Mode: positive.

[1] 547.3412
pic 55.054 intensité 10 [C4H7+], pic 107.085 intensité 10 [C8H11+], pic 119.086 intensité 9 [C9H11+], pic 121.101 intensité 12 [C9H13+], pic 122.027 intensité 17 [C3H8NO2S+], pic 124.043 intensité 35 [C3H10NO2S+], pic 145.101 intensité 9 [C11H13+], pic 157.101 intensité 12 [C12H13+], pic 159.117 intensité 15 [C12H15+], pic 161.133 intensité 11 [C12H17+], pic 211.149 intensité 16 [C16H19+], pic 319.242 intensité 10, pic 337.253 intensité 12 [C24H33O+], pic 355.264 intensité 9 [C24H35O2+], pic 373.274 intensité 9 [C24H37O3+], pic 458.271 intensité 29 [C27H40NO3S+ (loss of H11NO4)], pic 476.283 intensité 100 [C27H42NO4S+ (loss of H9NO3)], pic 494.292 intensité 14 [C27H44NO5S+ (loss of 2 H2O + NH3)]
What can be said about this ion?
The ion is C27H51N2O7S+. This ion alone may not settle the call. Confidence 0.91. RT = 304 s

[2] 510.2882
pic 67.054 intensité 19 [C5H7+], pic 81.070 intensité 24 [C6H9+], pic 93.070 intensité 21 [C7H9+], pic 95.085 intensité 18 [C7H11+], pic 105.070 intensité 16 [C8H9+], pic 107.085 intensité 22 [C8H11+], pic 109.101 intensité 15 [C8H13+], pic 124.043 intensité 57 [C3H10NO2S+], pic 145.101 intensité 20 [C11H13+], pic 171.116 intensité 13 [C13H15+], pic 199.148 intensité 13 [C15H19+], pic 209.132 intensité 26 [C16H17+], pic 213.164 intensité 13 [C16H21+], pic 227.143 intensité 16, pic 323.237 intensité 33 [C23H31O+], pic 351.232 intensité 46 [C24H31O2+], pic 369.242 intensité 39 [C24H33O3+], pic 510.286 intensité 100 [C27H44NO6S+ (precursor)]
What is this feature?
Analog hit: a known compound | CC(CCC(=O)NCCS(=O)(=O)O)C1CCC2C3C(=O)CC4CC(O)CCC4(C)C3CC(=O)C12C | [M+H]+ | delta -1.9793 | +CH2 -O. That gives C27H43NO6S ([M+H]+). The scaffold is a hypothesis. RT = 310 s

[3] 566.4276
pic 69.070 intensité 11 [C5H9+], pic 70.065 intensité 4 [C4H8N+], pic 86.096 intensité 5 [C5H12N+], pic 96.081 intensité 34 [C6H10N+], pic 113.107 intensité 15 [C6H13N2+], pic 114.091 intensité 98 [C6H12NO+], pic 209.165 intensité 32 [C12H21N2O+], pic 226.191 intensité 10 [C12H24N3O+], pic 227.175 intensité 5 [C12H23N2O2+], pic 228.159 intensité 13 [C12H22NO3+], pic 322.248 intensité 16 [C18H32N3O2+], pic 339.276 intensité 4 [C18H35N4O2+], pic 435.333 intensité 9 [C24H43N4O3+], pic 548.417 intensité 21 [C30H54N5O4+ (loss of H2O)], pic 566.427 intensité 100 [C30H56N5O5+ (precursor)]
Which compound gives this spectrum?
Tentative composition C30H56N5O5+. Class: Lactams. Confidence 0.59. RT = 260 s.
Structure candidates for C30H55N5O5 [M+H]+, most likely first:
- 48% O=C1CCCCCNC(=O)CCCCCNC(=O)CCCCCNC(=O)CCCCCNC(=O)CCCCCN1
- 52% other

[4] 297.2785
pic 55.054 intensité 54 [C4H7+], pic 57.070 intensité 59 [C4H9+], pic 67.054 intensité 34 [C5H7+], pic 69.070 intensité 100 [C5H9+], pic 71.086 intensité 33 [C5H11+], pic 79.054 intensité 31 [C6H7+], pic 81.070 intensité 46 [C6H9+], pic 83.085 intensité 58 [C6H11+], pic 93.070 intensité 35 [C7H9+], pic 95.085 intensité 44 [C7H11+], pic 97.065 intensité 28 [C6H9O+], pic 97.101 intensité 47 [C7H13+], pic 107.085 intensité 33 [C8H11+], pic 109.101 intensité 25 [C8H13+], pic 121.101 intensité 39 [C9H13+], pic 135.117 intensité 39 [C10H15+], pic 247.242 intensité 43 [C18H31+ (loss of CH6O2)], pic 265.253 intensité 29 [C18H33O+ (loss of CH4O)]
What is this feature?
Formula C19H36O2 ([M+H]+), rings plus double bonds: 2. No structure assigned. RT = 517 s

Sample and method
Species: Mus musculus
Mass spectrometer: Q Exactive
This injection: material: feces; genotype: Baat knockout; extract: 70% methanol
Title: BAAT knockout mouse metabolome
Tags: Mouse, bile acid, BAAT
